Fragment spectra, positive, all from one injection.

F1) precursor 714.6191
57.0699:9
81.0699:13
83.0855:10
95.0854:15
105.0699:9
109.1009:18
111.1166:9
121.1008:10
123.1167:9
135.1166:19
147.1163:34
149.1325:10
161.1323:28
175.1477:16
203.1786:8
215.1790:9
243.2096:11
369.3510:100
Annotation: Fragments are those of a cholesteryl ester. Mass fits CE 22:6, C49H76O2, as [M+NH4]+. Observed at 13.8 min.
Assigned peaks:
- 369.3510 C27H45+
- 243.2096 C18H27+
- 215.1790 C16H23+
- 203.1786 C15H23+
- 175.1477 C13H19+
- 161.1323 C12H17+
- 149.1325 C11H17+
- 147.1163 C11H15+
- 135.1166 C10H15+
- 123.1167 C9H15+
- 121.1008 C9H13+
- 111.1166 C8H15+
- 109.1009 C8H13+
- 105.0699 C8H9+
- 95.0854 C7H11+
- 83.0855 C6H11+
- 81.0699 C6H9+
- 57.0699 C4H9+

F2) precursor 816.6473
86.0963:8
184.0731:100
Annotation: PC 38:1, C46H90NO8P, [M+H]+; phosphatidylcholine by its class-specific fragments. Observed at 13.8 min.
Assigned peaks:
- 184.0731 C5H15NO4P+
- 86.0963 C5H12N+

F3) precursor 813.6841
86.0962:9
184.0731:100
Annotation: sphingomyelin; SM 42:2;O2; C47H93N2O6P; [M+H]+. Observed at 13.5 min.
Assigned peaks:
- 184.0731 C5H15NO4P+
- 86.0962 C5H12N+

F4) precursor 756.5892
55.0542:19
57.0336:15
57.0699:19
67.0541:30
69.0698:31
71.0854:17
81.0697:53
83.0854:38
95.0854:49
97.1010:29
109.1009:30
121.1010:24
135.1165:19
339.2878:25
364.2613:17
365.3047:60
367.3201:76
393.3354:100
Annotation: The ion is C43H83NO7P+. Observed at 13.5 min.
Assigned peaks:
- 393.3354 C25H45O3+
- 367.3201 C23H43O3+
- 365.3047 C23H41O3+
- 364.2613 C18H39NO4P+
- 339.2878 C21H39O3+
- 135.1165 C10H15+
- 121.1010 C9H13+
- 109.1009 C8H13+
- 97.1010 C7H13+
- 95.0854 C7H11+
- 83.0854 C6H11+
- 81.0697 C6H9+
- 71.0854 C5H11+
- 69.0698 C5H9+
- 67.0541 C5H7+
- 57.0699 C4H9+
- 57.0336 C3H5O+
- 55.0542 C4H7+

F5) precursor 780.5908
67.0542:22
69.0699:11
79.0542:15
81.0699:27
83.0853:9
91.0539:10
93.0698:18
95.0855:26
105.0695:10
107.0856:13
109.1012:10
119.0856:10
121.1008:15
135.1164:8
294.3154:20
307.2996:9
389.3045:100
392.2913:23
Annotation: The ion is C45H83NO7P+. Observed at 13.4 min.
Assigned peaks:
- 392.2913 C20H43NO4P+
- 389.3045 C25H41O3+
- 307.2996 C21H39O+
- 294.3154 C20H40N+
- 135.1164 C10H15+
- 121.1008 C9H13+
- 119.0856 C9H11+
- 109.1012 C8H13+
- 107.0856 C8H11+
- 105.0695 C8H9+
- 95.0855 C7H11+
- 93.0698 C7H9+
- 91.0539 C7H7+
- 83.0853 C6H11+
- 81.0699 C6H9+
- 79.0542 C6H7+
- 69.0699 C5H9+
- 67.0542 C5H7+

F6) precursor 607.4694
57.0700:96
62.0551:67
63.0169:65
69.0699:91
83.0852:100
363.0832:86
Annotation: Tentative composition C35H68KO5+. Observed at 13.7 min.
Assigned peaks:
- 83.0852 C6H11+
- 69.0699 C5H9+
- 57.0700 C4H9+

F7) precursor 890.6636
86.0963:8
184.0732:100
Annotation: Level 3: PC 44:6 | C52H92NO8P | [M+H]+. Observed at 13.3 min.
Assigned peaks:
- 184.0732 C5H15NO4P+
- 86.0963 C5H12N+

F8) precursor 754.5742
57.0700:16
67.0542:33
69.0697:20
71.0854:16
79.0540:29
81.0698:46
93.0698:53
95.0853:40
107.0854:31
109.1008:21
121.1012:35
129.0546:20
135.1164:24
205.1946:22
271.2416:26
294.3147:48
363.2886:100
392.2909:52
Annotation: The ion is C43H81NO7P+. Likely class: Glycerophospholipids. Observed at 13.3 min.
Assigned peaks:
- 392.2909 C20H43NO4P+
- 363.2886 C23H39O3+
- 294.3147 C20H40N+
- 271.2416 C20H31+
- 205.1946 C15H25+
- 135.1164 C10H15+
- 129.0546 C6H9O3+
- 121.1012 C9H13+
- 109.1008 C8H13+
- 107.0854 C8H11+
- 95.0853 C7H11+
- 93.0698 C7H9+
- 81.0698 C6H9+
- 79.0540 C6H7+
- 71.0854 C5H11+
- 69.0697 C5H9+
- 67.0542 C5H7+
- 57.0700 C4H9+

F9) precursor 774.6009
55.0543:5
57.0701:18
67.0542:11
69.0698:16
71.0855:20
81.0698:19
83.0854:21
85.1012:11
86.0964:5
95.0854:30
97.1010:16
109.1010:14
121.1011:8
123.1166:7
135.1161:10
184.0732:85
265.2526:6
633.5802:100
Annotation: The ion is C43H85NO8P+. Observed at 13.7 min.
Assigned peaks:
- 633.5802 C41H77O4+
- 265.2526 C18H33O+
- 184.0732 C5H15NO4P+
- 135.1161 C10H15+
- 123.1166 C9H15+
- 121.1011 C9H13+
- 109.1010 C8H13+
- 97.1010 C7H13+
- 95.0854 C7H11+
- 86.0964 C5H12N+
- 85.1012 C6H13+
- 83.0854 C6H11+
- 81.0698 C6H9+
- 71.0855 C5H11+
- 69.0698 C5H9+
- 67.0542 C5H7+
- 57.0701 C4H9+
- 55.0543 C4H7+

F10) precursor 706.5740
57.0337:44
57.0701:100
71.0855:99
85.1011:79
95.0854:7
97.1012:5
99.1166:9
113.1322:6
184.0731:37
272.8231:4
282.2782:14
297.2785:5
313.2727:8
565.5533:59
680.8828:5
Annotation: The ion is C39H81NO7P+. Observed at 13.3 min.
Assigned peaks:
- 565.5533 C37H73O3+
- 313.2727 C19H37O3+
- 297.2785 C19H37O2+
- 282.2782 C18H36NO+
- 184.0731 C5H15NO4P+
- 113.1322 C8H17+
- 99.1166 C7H15+
- 97.1012 C7H13+
- 95.0854 C7H11+
- 85.1011 C6H13+
- 71.0855 C5H11+
- 57.0701 C4H9+
- 57.0337 C3H5O+

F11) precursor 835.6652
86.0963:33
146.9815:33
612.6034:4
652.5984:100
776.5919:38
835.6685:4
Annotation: [M+Na]+ of SM 42:2;O2, C47H93N2O6P. Observed at 13.6 min.
Assigned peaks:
- 835.6685 C47H93N2NaO6P+ (precursor)
- 776.5919 C44H84NNaO6P+ loss of C3H9N
- 652.5984 C42H79NNaO2+
- 612.6034 C40H79NNaO+
- 146.9815 C2H5NaO4P+
- 86.0963 C5H12N+

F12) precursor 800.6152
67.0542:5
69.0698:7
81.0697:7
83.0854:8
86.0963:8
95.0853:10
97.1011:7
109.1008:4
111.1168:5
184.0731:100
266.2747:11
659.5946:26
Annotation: The ion is C45H87NO8P+. Likely class: Glycerophospholipids. Observed at 13.8 min.
Assigned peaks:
- 659.5946 C43H79O4+
- 184.0731 C5H15NO4P+
- 111.1168 C8H15+
- 109.1008 C8H13+
- 97.1011 C7H13+
- 95.0853 C7H11+
- 86.0963 C5H12N+
- 83.0854 C6H11+
- 81.0697 C6H9+
- 69.0698 C5H9+
- 67.0542 C5H7+

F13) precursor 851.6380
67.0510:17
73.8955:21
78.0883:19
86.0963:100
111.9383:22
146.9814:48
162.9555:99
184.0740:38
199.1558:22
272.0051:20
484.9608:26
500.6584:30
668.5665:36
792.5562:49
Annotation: [M+K]+ of SM 42:2;O2, C47H93N2O6P. This ion alone may not settle the call. Observed at 13.5 min.
Assigned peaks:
- 184.0740 C7H15KNO2+
- 162.9555 C2H5KO4P+
- 86.0963 C5H12N+

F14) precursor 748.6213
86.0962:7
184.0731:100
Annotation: Lipid: PC O-34:0 (C42H86NO7P, [M+H]+). Observed at 13.4 min.
Assigned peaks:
- 184.0731 C5H15NO4P+
- 86.0962 C5H12N+

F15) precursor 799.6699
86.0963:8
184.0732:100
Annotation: SM 41:2;O2, C46H91N2O6P, [M+H]+; sphingomyelin by its class-specific fragments. Observed at 13.2 min.
Assigned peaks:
- 184.0732 C5H15NO4P+
- 86.0963 C5H12N+

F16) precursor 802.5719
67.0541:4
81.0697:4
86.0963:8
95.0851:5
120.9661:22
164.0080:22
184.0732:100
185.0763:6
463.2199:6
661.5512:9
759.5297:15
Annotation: The ion is C45H82NNaO7P+. Likely class: Glycerophospholipids. This ion alone may not settle the call. Observed at 13.6 min.
Assigned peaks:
- 759.5297 C43H77NaO7P+ loss of C2H5N
- 661.5512 C43H74NaO3+
- 463.2199 C23H37NaO6P+
- 164.0080 C2H8NNaO4P+
- 95.0851 C7H11+
- 86.0963 C5H12N+
- 81.0697 C6H9+
- 67.0541 C5H7+

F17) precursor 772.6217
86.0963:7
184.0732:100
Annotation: Level 3: PC O-36:2 | C44H86NO7P | [M+H]+. Observed at 13.4 min.
Assigned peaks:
- 184.0732 C5H15NO4P+
- 86.0963 C5H12N+

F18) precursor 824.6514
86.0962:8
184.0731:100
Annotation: ether phosphatidylcholine; PC O-40:4; C48H90NO7P; [M+H]+. Observed at 13.7 min.
Assigned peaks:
- 184.0731 C5H15NO4P+
- 86.0962 C5H12N+

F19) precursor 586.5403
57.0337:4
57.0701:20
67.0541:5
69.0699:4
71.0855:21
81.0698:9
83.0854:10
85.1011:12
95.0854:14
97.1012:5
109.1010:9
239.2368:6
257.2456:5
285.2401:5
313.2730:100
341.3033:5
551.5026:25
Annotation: Level 3: DG 16:0_16:0 | C35H68O5 | [M+NH4]+. Observed at 13.6 min.
Assigned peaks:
- 551.5026 C35H67O4+ loss of H2O + NH3
- 341.3033 C21H41O3+
- 313.2730 C19H37O3+
- 239.2368 C16H31O+
- 109.1010 C8H13+
- 97.1012 C7H13+
- 95.0854 C7H11+
- 85.1011 C6H13+
- 83.0854 C6H11+
- 81.0698 C6H9+
- 71.0855 C5H11+
- 69.0699 C5H9+
- 67.0541 C5H7+
- 57.0701 C4H9+
- 57.0337 C3H5O+

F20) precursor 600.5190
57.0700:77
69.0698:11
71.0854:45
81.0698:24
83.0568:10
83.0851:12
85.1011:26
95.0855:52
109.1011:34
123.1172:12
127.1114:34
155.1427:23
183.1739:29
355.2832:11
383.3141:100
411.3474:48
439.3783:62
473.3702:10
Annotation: [M+NH4]+ of TG 32:0, C35H66O6 (rule-based lipid annotation). Observed at 13.6 min.
Assigned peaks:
- 439.3783 C27H51O4+
- 411.3474 C25H47O4+
- 383.3141 C23H43O4+
- 355.2832 C21H39O4+
- 183.1739 C12H23O+
- 155.1427 C10H19O+
- 127.1114 C8H15O+
- 123.1172 C9H15+
- 109.1011 C8H13+
- 95.0855 C7H11+
- 85.1011 C6H13+
- 83.0851 C6H11+
- 81.0698 C6H9+
- 71.0854 C5H11+
- 69.0698 C5H9+
- 57.0700 C4H9+

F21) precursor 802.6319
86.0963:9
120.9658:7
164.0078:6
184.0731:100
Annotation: phosphatidylcholine; PC 37:1; C45H88NO8P; [M+H]+. Sum composition; the individual chains are not resolved. Observed at 13.4 min.
Assigned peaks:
- 184.0731 C5H15NO4P+
- 86.0963 C5H12N+

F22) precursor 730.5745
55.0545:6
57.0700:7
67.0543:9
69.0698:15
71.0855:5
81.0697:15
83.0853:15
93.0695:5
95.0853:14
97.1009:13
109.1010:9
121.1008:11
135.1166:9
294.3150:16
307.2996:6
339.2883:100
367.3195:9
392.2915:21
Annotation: The ion is C41H81NO7P+. Likely class: Glycerophospholipids. Observed at 13.4 min.
Assigned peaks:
- 392.2915 C20H43NO4P+
- 367.3195 C23H43O3+
- 339.2883 C21H39O3+
- 307.2996 C21H39O+
- 294.3150 C20H40N+
- 135.1166 C10H15+
- 121.1008 C9H13+
- 109.1010 C8H13+
- 97.1009 C7H13+
- 95.0853 C7H11+
- 93.0695 C7H9+
- 83.0853 C6H11+
- 81.0697 C6H9+
- 71.0855 C5H11+
- 69.0698 C5H9+
- 67.0543 C5H7+
- 57.0700 C4H9+
- 55.0545 C4H7+

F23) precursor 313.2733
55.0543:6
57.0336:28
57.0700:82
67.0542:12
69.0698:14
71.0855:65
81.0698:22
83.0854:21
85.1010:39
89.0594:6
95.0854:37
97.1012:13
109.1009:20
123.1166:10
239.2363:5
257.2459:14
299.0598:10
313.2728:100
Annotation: The ion is C19H37O3+. May be an in-source fragment of F19. Observed at 13.6 min.
Assigned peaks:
- 313.2728 C19H37O3+ (precursor)
- 239.2363 C16H31O+ loss of C3H6O2
- 123.1166 C9H15+
- 109.1009 C8H13+
- 97.1012 C7H13+
- 95.0854 C7H11+
- 85.1010 C6H13+
- 83.0854 C6H11+
- 81.0698 C6H9+
- 71.0855 C5H11+
- 69.0698 C5H9+
- 67.0542 C5H7+
- 57.0700 C4H9+
- 57.0336 C3H5O+
- 55.0543 C4H7+

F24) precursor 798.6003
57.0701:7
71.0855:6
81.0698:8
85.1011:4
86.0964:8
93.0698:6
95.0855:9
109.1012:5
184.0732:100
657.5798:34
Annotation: The ion is C45H85NO8P+. Observed at 13.4 min.
Assigned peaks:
- 657.5798 C43H77O4+
- 184.0732 C5H15NO4P+
- 109.1012 C8H13+
- 95.0855 C7H11+
- 93.0698 C7H9+
- 86.0964 C5H12N+
- 85.1011 C6H13+
- 81.0698 C6H9+
- 71.0855 C5H11+
- 57.0701 C4H9+

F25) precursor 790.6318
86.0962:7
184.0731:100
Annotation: Lipid: PC 36:0 (C44H88NO8P, [M+H]+). Observed at 13.7 min.
Assigned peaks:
- 184.0731 C5H15NO4P+
- 86.0962 C5H12N+

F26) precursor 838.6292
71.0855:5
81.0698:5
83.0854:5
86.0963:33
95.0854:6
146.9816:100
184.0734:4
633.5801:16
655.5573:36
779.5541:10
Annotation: [M+Na]+ of PC 38:1, C46H90NO8P. This ion alone may not settle the call. Observed at 13.8 min.
Assigned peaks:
- 779.5541 C43H81NaO8P+ loss of C3H9N
- 146.9816 C2H5NaO4P+
- 95.0854 C7H11+
- 86.0963 C5H12N+
- 83.0854 C6H11+
- 81.0698 C6H9+
- 71.0855 C5H11+

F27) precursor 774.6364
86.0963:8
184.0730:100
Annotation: [M+H]+ of PC O-36:1, C44H88NO7P (rule-based lipid annotation). Observed at 13.5 min.
Assigned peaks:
- 184.0730 C5H15NO4P+
- 86.0963 C5H12N+

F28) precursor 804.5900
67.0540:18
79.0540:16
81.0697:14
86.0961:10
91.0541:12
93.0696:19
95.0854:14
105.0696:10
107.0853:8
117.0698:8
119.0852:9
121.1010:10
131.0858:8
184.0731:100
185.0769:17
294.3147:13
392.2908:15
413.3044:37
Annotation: The ion is C47H83NO7P+. Likely class: Glycerophospholipids. Observed at 13.2 min.
Assigned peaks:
- 413.3044 C27H41O3+
- 392.2908 C20H43NO4P+
- 294.3147 C20H40N+
- 184.0731 C5H15NO4P+
- 131.0858 C10H11+
- 121.1010 C9H13+
- 119.0852 C9H11+
- 117.0698 C9H9+
- 107.0853 C8H11+
- 105.0696 C8H9+
- 95.0854 C7H11+
- 93.0696 C7H9+
- 91.0541 C7H7+
- 86.0961 C5H12N+
- 81.0697 C6H9+
- 79.0540 C6H7+
- 67.0540 C5H7+

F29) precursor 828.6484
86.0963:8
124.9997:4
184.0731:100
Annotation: The ion is C47H91NO8P+. Observed at 13.4 min.
Assigned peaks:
- 184.0731 C5H15NO4P+
- 124.9997 C2H6O4P+
- 86.0963 C5H12N+

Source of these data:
Source: Homo sapiens
MS platform: Thermo Q Exactive Orbitrap
Genotype: wild type
Treatment: 13C3 serine tracer
Strain: A549
Material: lung cancer cells
Time: 24 hours
Method: reversed phase C18, positive mode
Project: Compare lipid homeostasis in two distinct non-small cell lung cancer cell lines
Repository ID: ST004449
